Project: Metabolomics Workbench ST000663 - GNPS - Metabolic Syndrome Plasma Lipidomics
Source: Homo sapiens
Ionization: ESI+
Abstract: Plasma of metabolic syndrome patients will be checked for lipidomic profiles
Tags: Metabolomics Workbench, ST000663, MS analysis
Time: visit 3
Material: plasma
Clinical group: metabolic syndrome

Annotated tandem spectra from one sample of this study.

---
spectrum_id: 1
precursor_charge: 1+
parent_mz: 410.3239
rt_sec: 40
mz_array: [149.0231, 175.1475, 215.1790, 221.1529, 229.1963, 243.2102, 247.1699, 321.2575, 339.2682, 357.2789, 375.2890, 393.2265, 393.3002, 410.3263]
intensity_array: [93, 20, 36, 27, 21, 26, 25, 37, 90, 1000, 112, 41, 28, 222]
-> [M+NH4]+ of C24H40O4: ChenoDeoxyCholic acid, CC(CCC(=O)O)C1CCC2C3C(O)CC4CC(O)CCC4(C)C3CCC12C, or an isomer much like it. (p = 0.96).
Possible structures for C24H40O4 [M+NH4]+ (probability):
0.30 Deoxycholic acid, CC(CCC(=O)O)C1CCC2C3CCC4CC(O)CCC4(C)C3CC(O)C12C
0.11 ChenoDeoxyCholic acid, CC(CCC(=O)O)C1CCC2C3C(O)CC4CC(O)CCC4(C)C3CCC12C
0.09 Hyodeoxycholic acid, CC(CCC(=O)O)C1CCC2C3CC(O)C4CC(O)CCC4(C)C3CCC12C
0.05 11beta,12beta-Dihydroxy-5beta-cholan-24-oic Acid, CC(CCC(=O)O)C1CCC2C3CCC4CCCCC4(C)C3C(O)C(O)C12C
0.05 CC(CCC(=O)O)C1CCC2C3CCC4CC(O)CCC4(C)C3C(O)CC12C
0.40 other
Peaks:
410.3263 C24H44NO4+ precursor
375.2890 C24H39O3+
357.2789 C24H37O2+
339.2682 C24H35O+
149.0231 C8H5O3+

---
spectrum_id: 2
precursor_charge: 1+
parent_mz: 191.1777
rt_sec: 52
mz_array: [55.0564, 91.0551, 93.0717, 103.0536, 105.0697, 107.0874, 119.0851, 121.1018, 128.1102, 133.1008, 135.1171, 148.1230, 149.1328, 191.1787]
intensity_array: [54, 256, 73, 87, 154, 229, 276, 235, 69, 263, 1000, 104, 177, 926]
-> Ion formula C14H23+; adduct and structure open. (p = 1.00).
Peaks:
191.1787 C14H23+ precursor
149.1328 C11H17+
135.1171 C10H15+
133.1008 C10H13+
121.1018 C9H13+
119.0851 C9H11+
105.0697 C8H9+
91.0551 C7H7+

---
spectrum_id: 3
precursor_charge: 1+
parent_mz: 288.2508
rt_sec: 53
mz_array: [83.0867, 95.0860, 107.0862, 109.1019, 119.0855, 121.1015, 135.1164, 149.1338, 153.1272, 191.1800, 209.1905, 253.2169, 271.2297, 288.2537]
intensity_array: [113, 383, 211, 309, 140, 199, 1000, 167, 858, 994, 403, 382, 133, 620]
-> Ion formula C16H34NO3+; adduct and structure open. (p = 0.95).
Peaks:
288.2537 C16H34NO3+ precursor
253.2169 C16H29O2+
209.1905 C14H25O+
191.1800 C14H23+
153.1272 C10H17O+
135.1164 C10H15+
121.1015 C9H13+
119.0855 C9H11+
109.1019 C8H13+
107.0862 C8H11+
95.0860 C7H11+

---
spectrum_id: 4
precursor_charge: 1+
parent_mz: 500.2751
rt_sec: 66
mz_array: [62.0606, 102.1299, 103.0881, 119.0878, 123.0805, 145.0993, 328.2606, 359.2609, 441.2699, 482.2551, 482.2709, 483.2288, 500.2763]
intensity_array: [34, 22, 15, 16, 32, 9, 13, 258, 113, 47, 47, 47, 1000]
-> LPE 20:5, C25H42NO7P, [M+H]+; lysophosphatidylethanolamine by its class-specific fragments. The chain is known only by its carbons and double bonds.
Peaks:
500.2763 C25H43NO7P+ precursor
123.0805 C8H11O+
62.0606 C2H8NO+

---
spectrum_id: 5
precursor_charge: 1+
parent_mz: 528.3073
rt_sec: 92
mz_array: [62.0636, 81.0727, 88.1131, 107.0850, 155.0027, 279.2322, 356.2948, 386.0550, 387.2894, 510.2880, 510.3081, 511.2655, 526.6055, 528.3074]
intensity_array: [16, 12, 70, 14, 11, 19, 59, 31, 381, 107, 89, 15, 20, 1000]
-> Level 3: LPE 22:5 | C27H46NO7P | [M+H]+. The chain is known only by its carbons and double bonds.
Peaks:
528.3074 C27H47NO7P+ precursor
387.2894 C25H39O3+
356.2948 C24H38NO+
279.2322 C18H31O2+

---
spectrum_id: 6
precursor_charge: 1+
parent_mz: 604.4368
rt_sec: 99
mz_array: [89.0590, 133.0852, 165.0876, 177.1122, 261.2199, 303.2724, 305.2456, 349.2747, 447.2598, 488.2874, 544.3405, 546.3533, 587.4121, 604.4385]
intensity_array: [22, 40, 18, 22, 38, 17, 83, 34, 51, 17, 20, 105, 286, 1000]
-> C32H62NO9+; most likely C32H58O9 as [M+NH4]+. No structure assigned. (p = 0.94).
Possible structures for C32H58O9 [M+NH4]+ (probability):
0.13 CCCCCCCCCCc1ccc(OCCOCCOCCOCCOCCOCCOCCOCCO)cc1 (in silico)
0.87 other
Peaks:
604.4385 C32H62NO9+ precursor
587.4121 C32H59O9+
447.2598 C22H39O9+
305.2456 C20H33O2+
261.2199 C18H29O+

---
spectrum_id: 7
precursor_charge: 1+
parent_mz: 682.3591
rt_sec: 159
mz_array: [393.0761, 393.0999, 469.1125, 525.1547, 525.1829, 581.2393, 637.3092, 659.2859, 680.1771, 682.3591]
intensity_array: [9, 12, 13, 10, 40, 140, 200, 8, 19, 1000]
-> Formula C38H42F3N9 ([M+H]+), rings plus double bonds: 21. No structure assigned.
Peaks:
682.3591 C38H43F3N9+ precursor
637.3092 C37H38F3N7+•
581.2393 C32H28F3N8+
469.1125 C24H12F3N8+
393.0999 C21H10FN8+

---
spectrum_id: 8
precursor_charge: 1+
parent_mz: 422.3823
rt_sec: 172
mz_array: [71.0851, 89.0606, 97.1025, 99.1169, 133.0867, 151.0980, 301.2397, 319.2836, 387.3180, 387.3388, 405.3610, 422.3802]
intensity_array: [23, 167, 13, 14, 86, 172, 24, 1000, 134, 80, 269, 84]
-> C23H52NO5+; most likely C23H48O5 as [M+NH4]+. No structure assigned. Class: Organooxygen compounds. (p = 0.97).
Peaks:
422.3802 C23H52NO5+ precursor
319.2836 C18H39O4+

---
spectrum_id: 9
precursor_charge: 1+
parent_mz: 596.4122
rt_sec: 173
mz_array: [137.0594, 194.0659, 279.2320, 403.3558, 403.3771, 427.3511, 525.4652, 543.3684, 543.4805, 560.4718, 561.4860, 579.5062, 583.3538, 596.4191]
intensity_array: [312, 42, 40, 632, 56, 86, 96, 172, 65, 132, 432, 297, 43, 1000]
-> C33H58NO8+; most likely C33H54O8 as [M+NH4]+. No structure assigned. (p = 0.94).
Peaks:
596.4191 C33H58NO8+ precursor
543.3684 C33H51O6+
403.3771 C24H51O4+
403.3558 C27H47O2+
279.2320 C18H31O2+
194.0659 C6H12NO6+
137.0594 C8H9O2+

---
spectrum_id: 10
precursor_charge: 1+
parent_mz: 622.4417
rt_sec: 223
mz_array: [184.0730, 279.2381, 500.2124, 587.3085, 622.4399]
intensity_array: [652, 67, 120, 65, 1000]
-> Lipid PC 24:0 (C32H64NO8P, [M+H]+); chains and positions are not fixed. (p = 0.91).
Peaks:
622.4399 C32H65NO8P+ precursor
184.0730 C5H15NO4P+

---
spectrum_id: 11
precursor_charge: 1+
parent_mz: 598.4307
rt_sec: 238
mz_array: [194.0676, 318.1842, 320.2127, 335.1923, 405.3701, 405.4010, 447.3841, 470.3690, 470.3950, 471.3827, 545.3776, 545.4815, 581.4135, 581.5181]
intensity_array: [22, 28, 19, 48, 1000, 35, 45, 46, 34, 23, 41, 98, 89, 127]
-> C33H60NO8+; most likely C33H56O8 as [M+NH4]+. No structure assigned. (p = 0.92).
Possible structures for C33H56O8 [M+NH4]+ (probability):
0.21 CCCCCCCCCCCCCCCCCCCCCc1cc(O)cc(OC2OC(C(=O)O)C(O)C(O)C2O)c1 (in silico)
0.79 other
Peaks:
447.3841 C29H51O3+
405.3701 C27H49O2+

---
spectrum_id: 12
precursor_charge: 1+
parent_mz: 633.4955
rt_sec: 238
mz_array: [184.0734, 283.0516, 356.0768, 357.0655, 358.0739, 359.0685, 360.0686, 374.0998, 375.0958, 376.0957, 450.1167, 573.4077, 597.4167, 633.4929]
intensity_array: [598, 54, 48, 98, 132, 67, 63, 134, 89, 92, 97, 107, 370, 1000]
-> sphingomyelin; SM 29:1;O2; C34H69N2O6P; [M+H]+.
Peaks:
633.4929 C34H70N2O6P+ precursor
184.0734 C5H15NO4P+
